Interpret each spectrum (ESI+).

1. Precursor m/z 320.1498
strong (>30%): 320.1501 [C17H22NO5+ (precursor)]
medium (5-30%): 230.1540 [C15H20NO+] 238.1227 [C16H16NO+] 258.1486 [C16H20NO2+] 284.1287 [C17H18NO3+] 302.1388 [C17H20NO4+]
weak (<5%): 104.0264 164.1439 [C11H18N+] 180.1018 [C10H14NO2+] 181.1052 202.0702 202.1223 [C13H16NO+] 221.0811 225.0763 230.1177 [C14H16NO2+] 239.0915 [C12H15O5+] 240.1386 [C16H18NO+] 256.1331 [C16H18NO2+] 260.1286 261.0871 267.0868 274.1212 276.1608 284.0981 285.0960 302.1076 303.0995 303.1364
Annotation: Likely formula C17H21NO5 ([M+H]+, ion C17H22NO5+). Estimated probability 0.97. RT = 132 s

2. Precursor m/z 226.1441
strong (>30%): 151.0753 [C9H11O2+] 208.1331 [C12H18NO2+]
medium (5-30%): 105.0698 [C8H9+] 133.0647 [C9H9O+] 163.0753 [C10H11O2+] 181.0857 [C10H13O3+]
weak (<5%): 79.0543 91.0542 165.0910 226.1433 [C12H20NO3+ (precursor)]
Annotation: Likely formula C12H19NO3 ([M+H]+, ion C12H20NO3+). Estimated probability 0.99. RT = 134 s

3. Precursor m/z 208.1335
strong (>30%): 105.0699 [C8H9+] 133.0648 [C9H9O+] 151.0754 [C9H11O2+] 163.0390 208.1332 [C12H18NO2+ (precursor)]
medium (5-30%): 79.0544 [C6H7+] 91.0543 [C7H7+] 163.0753 [C10H11O2+]
weak (<5%): 84.9598 95.0492 103.0542 123.0805 135.0442 135.0804 149.0597 162.0913 165.0911 179.0341 181.0494 181.0858 190.0848 190.1221
Annotation: Ion formula C12H18NO2+; adduct and structure open. Estimated probability 0.99. RT = 134 s

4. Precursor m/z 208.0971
strong (>30%): 105.0699 [C8H9+] 133.0648 [C9H9O+] 151.0754 [C9H11O2+] 163.0390 [C9H7O3+]
medium (5-30%): 79.0545 [C6H7+] 91.0543 [C7H7+] 163.0753 [C10H11O2+] 208.0974 [C11H14NO3+ (precursor)]
weak (<5%): 84.9598 95.0492 103.0542 123.0803 135.0803 149.0598 165.0909 181.0857 190.0854 190.1222
Annotation: Ion formula C11H14NO3+; adduct and structure open. Estimated probability 0.99. RT = 135 s

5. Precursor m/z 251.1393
strong (>30%): 192.1018 [C11H14NO2+] 251.1397 [C13H19N2O3+ (precursor)]
medium (5-30%): 147.0441 [C9H7O2+] 165.0545 [C9H9O3+] 178.0863 [C10H12NO2+] 189.1385 [C12H17N2+] 206.0813 [C11H12NO3+] 233.0925 233.1287 [C13H17N2O2+]
weak (<5%): 83.0493 95.0489 119.0492 [C8H7O+] 138.1024 149.0599 151.0868 161.1076 189.1025 190.0863 201.1026 [C12H13N2O+] 205.0974 205.1332 206.1178 207.1132 215.1193 219.1126 [C12H15N2O2+] 223.1447 [C12H19N2O2+] 234.0762 234.1134
Annotation: Ion formula C13H19N2O3+; adduct and structure open. Estimated probability 1.00. RT = 136 s

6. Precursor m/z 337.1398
strong (>30%): 319.1288 [C16H19N2O5+] 337.1388 [C16H21N2O6+ (precursor)]
medium (5-30%): 155.0681 213.1099 275.1393 [C15H19N2O3+] 291.1337 [C15H19N2O4+] 301.1179 [C16H17N2O4+] 320.1143
weak (<5%): 85.0285 [C4H5O2+] 101.0598 [C5H9O2+] 111.0443 [C6H7O2+] 137.0602 [C8H9O2+] 139.0730 159.0804 [C11H11O+] 166.0496 [C8H8NO3+] 213.0917 [C14H13O2+] 220.0970 [C12H14NO3+] 227.1073 [C15H15O2+] 259.1081 [C14H15N2O3+] 262.0838 [C14H14O5+•] 263.0936 273.1250 274.1080 [C15H16NO4+] 277.1183 [C14H17N2O4+] 293.1502 [C15H21N2O4+] 302.1010 319.0903 319.1659
Annotation: Likely formula C16H20N2O6 ([M+H]+, ion C16H21N2O6+). Estimated probability 0.72. RT = 136 s

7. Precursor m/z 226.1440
strong (>30%): 133.0646 [C9H9O+] 151.0753 [C9H11O2+] 208.1330 [C12H18NO2+]
medium (5-30%): 105.0698 [C8H9+] 163.0752 [C10H11O2+]
weak (<5%): 79.0543 91.0542 165.0910 181.0856 226.1434 [C12H20NO3+ (precursor)]
Annotation: Likely formula C12H19NO3 ([M+H]+, ion C12H20NO3+). Estimated probability 0.99. RT = 139 s

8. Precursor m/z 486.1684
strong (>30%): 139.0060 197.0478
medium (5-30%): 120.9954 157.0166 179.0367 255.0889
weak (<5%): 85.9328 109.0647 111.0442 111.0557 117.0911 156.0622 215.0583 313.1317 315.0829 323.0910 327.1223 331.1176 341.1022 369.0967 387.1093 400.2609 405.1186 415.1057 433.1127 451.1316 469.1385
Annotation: No confident match or formula. RT = 140 s

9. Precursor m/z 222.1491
strong (>30%): 162.1279 [C11H16N+] 164.1071 [C10H14NO+] 204.1384 [C13H18NO+] 222.1493 [C13H20NO2+ (precursor)]
medium (5-30%): 204.1018
weak (<5%): 113.0590 121.0879 122.0960 138.0169 160.1123 161.1196 162.0907 163.0389 164.1435 176.0697 176.1067 [C11H14NO+] 176.1419 178.0860 178.1223 186.1273 187.0967 194.0810 194.1175 204.0663
Annotation: Ion formula C13H20NO2+; adduct and structure open. Estimated probability 1.00. RT = 140 s

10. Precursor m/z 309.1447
strong (>30%): 291.1341 [C15H19N2O4+] 309.1464 [C15H21N2O5+ (precursor)]
medium (5-30%): 273.1230 [C15H17N2O3+] 279.1451 291.0977 292.0818 292.1186 [C15H18NO5+]
weak (<5%): 122.0713 124.0758 [C7H10NO+] 203.0705 [C12H11O3+] 203.1073 [C13H15O2+] 228.0653 [C13H10NO3+] 232.0971 [C13H14NO3+] 245.0879 245.1275 246.0756 [C13H12NO4+] 246.1122 [C14H16NO3+] 247.1082 [C13H15N2O3+] 247.1442 [C14H19N2O2+] 249.1244 [C13H17N2O3+] 263.1071 263.1382 [C14H19N2O3+] 264.0871 [C13H14NO5+] 264.1235 [C14H18NO4+] 265.1184 [C13H17N2O4+] 274.0713 274.1074 [C15H16NO4+] 291.1704
Annotation: Ion formula C15H21N2O5+; adduct and structure open. Estimated probability 0.99. RT = 141 s

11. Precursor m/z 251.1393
strong (>30%): 178.0863 [C10H12NO2+] 192.1019 [C11H14NO2+] 206.0813 [C11H12NO3+] 251.1402 [C13H19N2O3+ (precursor)]
medium (5-30%): 119.0492 [C8H7O+] 138.0550 [C7H8NO2+] 147.0440 [C9H7O2+] 165.0547 [C9H9O3+] 233.1284 [C13H17N2O2+]
weak (<5%): 91.0544 117.0910 149.0603 151.0867 189.1387 190.0865 205.0995 205.1344 215.1189 219.1124 223.1452 233.0951 234.1131
Annotation: Ion formula C13H19N2O3+; adduct and structure open. Estimated probability 1.00. RT = 142 s

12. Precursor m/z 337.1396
strong (>30%): 337.1398 [C16H21N2O6+ (precursor)]
medium (5-30%): 301.1183 [C16H17N2O4+] 319.1290 [C16H19N2O5+]
weak (<5%): 110.0599 124.0760 189.0903 228.0897 229.0986 241.0974 242.1046 246.0996 [C13H14N2O3+•] 247.1081 [C13H15N2O3+] 255.1122 259.1069 [C14H15N2O3+] 273.0785 273.1245 [C15H17N2O3+] 275.1389 [C15H19N2O3+] 277.1174 [C14H17N2O4+] 283.1089 [C16H15N2O3+] 291.0959 291.1334 [C15H19N2O4+] 292.1189 [C15H18NO5+] 293.1511 302.1037 305.1124 319.0912 319.1652 320.1111
Annotation: Likely formula C16H20N2O6 ([M+H]+, ion C16H21N2O6+). Estimated probability 0.76. RT = 143 s

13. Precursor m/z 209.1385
strong (>30%): 75.0444 [C3H7O2+] 117.0910 [C6H13O2+]
medium (5-30%): 93.0547 [C3H9O3+] 97.0649 [C6H9O+] 99.0805 [C6H11O+] 113.0598 [C6H9O2+] 115.0754 [C6H11O2+] 133.0860 [C6H13O3+] 191.1167 209.1383 [C9H21O5+ (precursor)]
weak (<5%): 81.0701 85.0649 87.0442 91.0390 103.0754 164.0423 164.1071 173.1173
Annotation: Ion formula C9H21O5+; adduct and structure open. Class: Glycerolipids. Estimated probability 1.00. RT = 144 s

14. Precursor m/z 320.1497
strong (>30%): 230.1541 [C15H20NO+] 320.1498 [C17H22NO5+ (precursor)]
medium (5-30%): 202.1225 [C13H16NO+] 206.0499 258.1491 [C16H20NO2+] 276.1595 [C16H22NO3+]
weak (<5%): 96.0811 104.0263 164.1438 [C11H18N+] 195.1167 202.1599 212.1437 213.1277 221.0812 230.1213 239.0915 240.1387 [C16H18NO+] 256.1331 259.1082 260.1100 267.0856 274.1193 278.1394 285.0967 302.1071 302.1418 303.1030 303.1344
Annotation: Likely formula C17H21NO5 ([M+H]+, ion C17H22NO5+). Estimated probability 0.87. RT = 145 s

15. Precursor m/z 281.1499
strong (>30%): 281.1505 [C14H21N2O4+ (precursor)]
medium (5-30%): 193.1340 [C11H17N2O+] 245.1291 [C14H17N2O2+] 263.1392 [C14H19N2O3+]
weak (<5%): 97.0648 107.0858 [C8H11+] 109.0647 124.0755 [C7H10NO+] 139.1312 147.0805 [C10H11O+] 151.0758 161.0965 [C11H13O+] 175.0756 [C11H11O2+] 175.1115 177.1029 179.1180 [C10H15N2O+] 192.1019 [C11H14NO2+] 202.9973 207.1132 [C11H15N2O2+] 217.1365 219.1139 219.1490 [C13H19N2O+] 221.1299 227.1176 [C14H15N2O+] 235.1082 [C12H15N2O3+] 235.1445 [C13H19N2O2+] 237.1240 [C12H17N2O3+] 263.1039
Annotation: Ion formula C14H21N2O4+; adduct and structure open. Estimated probability 0.97. RT = 145 s

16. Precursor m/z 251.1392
strong (>30%): 178.0863 [C10H12NO2+] 192.1019 [C11H14NO2+] 206.0813 [C11H12NO3+] 251.1399 [C13H19N2O3+ (precursor)]
medium (5-30%): 119.0492 [C8H7O+] 147.0440 [C9H7O2+] 165.0547 [C9H9O3+] 233.1286 [C13H17N2O2+]
weak (<5%): 83.0493 87.0443 91.0543 97.0648 99.0441 115.0754 146.0602 149.0598 152.0569 153.0610 190.0864 205.1356 206.1176 215.1180 223.1443 233.0962 234.1131
Annotation: Ion formula C13H19N2O3+; adduct and structure open. Estimated probability 1.00. RT = 148 s

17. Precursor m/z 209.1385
strong (>30%): 75.0443 [C3H7O2+] 117.0910 [C6H13O2+] 133.0860 [C6H13O3+]
medium (5-30%): 89.0598 [C4H9O2+] 91.0391 [C3H7O3+] 93.0547 [C3H9O3+] 97.0648 [C6H9O+] 99.0805 [C6H11O+] 115.0754 [C6H11O2+] 151.0966 [C6H15O4+] 209.1379 [C9H21O5+ (precursor)]
weak (<5%): 79.0545 81.0701 85.0649 87.0443 103.0753 113.0597 [C6H9O2+] 164.0425 173.1172 191.1274
Annotation: Ion formula C9H21O5+; adduct and structure open. Class: Glycerolipids. Estimated probability 1.00. RT = 150 s

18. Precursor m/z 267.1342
strong (>30%): 208.0969 [C11H14NO3+] 249.1237 [C13H17N2O3+] 267.1344 [C13H19N2O4+ (precursor)]
medium (5-30%): 163.0390 [C9H7O3+] 181.0496 [C9H9O4+] 194.0811 [C10H12NO3+] 221.1302 222.0762 [C11H12NO4+] 231.1137 [C13H15N2O2+]
weak (<5%): 133.1013 147.0806 161.0963 166.1230 169.0432 175.0753 179.0821 179.1180 189.0914 194.1177 199.1161 203.0702 203.1192 204.1020 205.1340 222.1094 249.0912 249.1596 250.1080 [C13H16NO4+]
Annotation: Likely formula C13H18N2O4 ([M+H]+, ion C13H19N2O4+). Estimated probability 0.71. RT = 152 s

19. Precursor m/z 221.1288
strong (>30%): 221.1284 [C12H17N2O2+ (precursor)]
medium (5-30%): 101.0598 [C5H9O2+] 111.0441 [C6H7O2+] 123.0917 [C7H11N2+] 129.0546 175.1232 [C11H15N2+] 203.0903 203.1173 [C12H15N2O+]
weak (<5%): 83.0493 [C5H7O+] 105.0698 119.0852 133.0644 138.0788 146.0838 [C9H10N2+•] 147.0655 147.0801 151.0749 161.0958 163.0866 [C9H11N2O+] 164.0942 175.0746 176.1064 177.1026 [C10H13N2O+] 177.1385 [C11H17N2+] 178.1227 [C11H16NO+] 180.1013 [C10H14NO2+] 188.0937 204.1380
Annotation: Ion formula C12H17N2O2+; adduct and structure open. Estimated probability 0.99. RT = 153 s

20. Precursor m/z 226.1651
strong (>30%): 89.0598 [C4H9O2+] 103.0754 [C5H11O2+] 133.0860 [C6H13O3+] 209.1384 [C9H21O5+]
medium (5-30%): 107.0703 [C4H11O3+] 147.1017 [C7H15O3+] 151.0756 151.0963 [C6H15O4+] 191.1278 [C9H19O4+] 208.0605 208.1332
weak (<5%): 75.0443 87.0442 105.0701 105.0908 115.0754 117.0911 133.0651 134.0601 163.0756 166.1223 180.0652 180.1015 181.0854 190.1223 208.0965 208.1686 209.0826
Annotation: Likely formula C9H20O5 ([M+NH4]+, ion C9H24NO5+). Estimated probability 0.99. RT = 155 s

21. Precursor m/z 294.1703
strong (>30%): 294.1703 [C16H24NO4+ (precursor)]
medium (5-30%): 276.1601 [C16H22NO3+]
weak (<5%): 83.0496 [C5H7O+] 85.0284 [C4H5O2+] 86.0968 [C5H12N+] 96.0811 [C6H10N+] 150.0776 177.0759 188.1073 [C12H14NO+] 204.1023 [C12H14NO2+] 220.1335 [C13H18NO2+] 230.0817 230.1181 [C14H16NO2+] 230.1541 [C15H20NO+] 232.1337 [C14H18NO2+] 234.1129 [C13H16NO3+] 234.1493 [C14H20NO2+] 248.0930 248.1262 248.1649 [C15H22NO2+] 249.1244 250.1812 [C15H24NO2+] 258.1123 266.1026 276.0875 276.1250 276.1969 277.1192
Annotation: Ion formula C16H24NO4+; adduct and structure open. Estimated probability 1.00. RT = 159 s

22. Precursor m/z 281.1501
strong (>30%): 281.1505 [C14H21N2O4+ (precursor)]
medium (5-30%): 219.1497 [C13H19N2O+] 245.1291 [C14H17N2O2+] 263.1046 263.1393 [C14H19N2O3+]
weak (<5%): 87.0441 [C4H7O2+] 105.0700 [C8H9+] 115.0756 [C6H11O2+] 119.0855 [C9H11+] 123.0794 124.0759 [C7H10NO+] 147.0802 [C10H11O+] 165.0776 [C9H11NO2+•] 168.1021 [C9H14NO2+] 173.0961 [C12H13O+] 175.0757 [C11H11O2+] 176.1069 [C11H14NO+] 189.0908 [C12H13O2+] 190.0865 [C11H12NO2+] 193.0981 [C10H13N2O2+] 201.1392 [C13H17N2+] 217.0867 [C13H13O3+] 217.1355 218.1178 [C13H16NO2+] 227.1196 235.1098 235.1448 [C13H19N2O2+] 264.1219
Annotation: Ion formula C14H21N2O4+; adduct and structure open. Estimated probability 1.00. RT = 161 s

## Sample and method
Source given for the study: environmental samples
MS platform: Q Exactive
Preparation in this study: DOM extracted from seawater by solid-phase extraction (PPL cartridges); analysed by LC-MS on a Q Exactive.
Setting: coral reef
Material: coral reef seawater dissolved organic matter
Method: Q Exactive LC-MS
Extract: solid-phase extraction (PPL)
Project: DOM - Curacao Coral Reef
Accession: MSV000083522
